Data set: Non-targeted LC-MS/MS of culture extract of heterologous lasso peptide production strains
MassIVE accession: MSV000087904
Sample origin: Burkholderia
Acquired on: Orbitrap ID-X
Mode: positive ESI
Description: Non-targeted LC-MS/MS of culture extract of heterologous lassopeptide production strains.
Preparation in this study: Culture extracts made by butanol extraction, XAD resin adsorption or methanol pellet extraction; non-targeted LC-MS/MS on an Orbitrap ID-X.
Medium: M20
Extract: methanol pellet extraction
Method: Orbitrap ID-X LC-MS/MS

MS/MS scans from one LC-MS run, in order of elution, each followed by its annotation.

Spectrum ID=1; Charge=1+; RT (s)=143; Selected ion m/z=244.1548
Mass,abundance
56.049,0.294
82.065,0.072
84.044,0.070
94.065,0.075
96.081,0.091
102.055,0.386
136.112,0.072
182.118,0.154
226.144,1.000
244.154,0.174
The ion is C12H22NO4+. Confidence 1.00.
Fragment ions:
- 244.154: C12H22NO4+ precursor
- 226.144: C12H20NO3+
- 182.118: C10H16NO2+
- 136.112: C9H14N+
- 102.055: C4H8NO2+
- 96.081: C6H10N+
- 94.065: C6H8N+
- 84.044: C4H6NO+
- 82.065: C5H8N+
- 56.049: C3H6N+

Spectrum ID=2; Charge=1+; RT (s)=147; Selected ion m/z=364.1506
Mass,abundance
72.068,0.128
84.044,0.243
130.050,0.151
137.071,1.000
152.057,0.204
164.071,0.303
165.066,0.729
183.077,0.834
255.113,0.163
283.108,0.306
The ion is C17H22N3O6+. Confidence 0.90.
Fragment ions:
- 283.108: C16H15N2O3+
- 255.113: C15H15N2O2+
- 183.077: C8H11N2O3+
- 165.066: C8H9N2O2+
- 164.071: C9H10NO2+
- 137.071: C7H9N2O+
- 130.050: C5H8NO3+
- 84.044: C4H6NO+

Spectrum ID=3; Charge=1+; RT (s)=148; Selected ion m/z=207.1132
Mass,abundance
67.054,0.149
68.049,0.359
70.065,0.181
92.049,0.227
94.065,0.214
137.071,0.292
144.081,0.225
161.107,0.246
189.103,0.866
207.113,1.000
The ion is C11H15N2O2+. Confidence 0.98.
Fragment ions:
- 207.113: C11H15N2O2+ precursor
- 189.103: C11H13N2O+
- 161.107: C10H13N2+
- 144.081: C10H10N+
- 137.071: C7H9N2O+
- 94.065: C6H8N+
- 92.049: C6H6N+
- 70.065: C4H8N+
- 68.049: C4H6N+
- 67.054: C5H7+

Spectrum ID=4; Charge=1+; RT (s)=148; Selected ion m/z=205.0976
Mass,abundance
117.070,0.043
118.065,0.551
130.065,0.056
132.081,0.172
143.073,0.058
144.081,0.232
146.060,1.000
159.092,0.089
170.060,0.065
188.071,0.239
[M+H]+, C11H12N2O2, C(=O)(O)C(N)Cc1c[nH]c2ccccc12, Tryptophan [level 2].
Fragment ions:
- 188.071: C11H10NO2+
- 170.060: C11H8NO+
- 159.092: C10H11N2+ tryptophan immonium
- 146.060: C9H8NO+
- 144.081: C10H10N+
- 132.081: C9H10N+ from *Cc1c[nH]c2ccccc12
- 130.065: C9H8N+ indolylmethyl (quinolinium)
- 118.065: C8H8N+ from *c1c[nH]c2ccccc12
- 117.070: C9H9+

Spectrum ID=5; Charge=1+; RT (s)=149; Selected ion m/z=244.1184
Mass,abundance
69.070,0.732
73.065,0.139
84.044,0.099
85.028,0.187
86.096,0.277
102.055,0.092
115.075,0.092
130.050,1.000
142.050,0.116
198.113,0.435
Ion C11H18NO5+, likely [M+H]+ of C11H17NO5; structure open. Confidence 0.72.
Fragment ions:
- 198.113: C10H16NO3+
- 142.050: C6H8NO3+
- 130.050: C5H8NO3+
- 115.075: C6H11O2+
- 102.055: C4H8NO2+
- 86.096: C5H12N+
- 85.028: C4H5O2+
- 84.044: C4H6NO+
- 73.065: C4H9O+
- 69.070: C5H9+
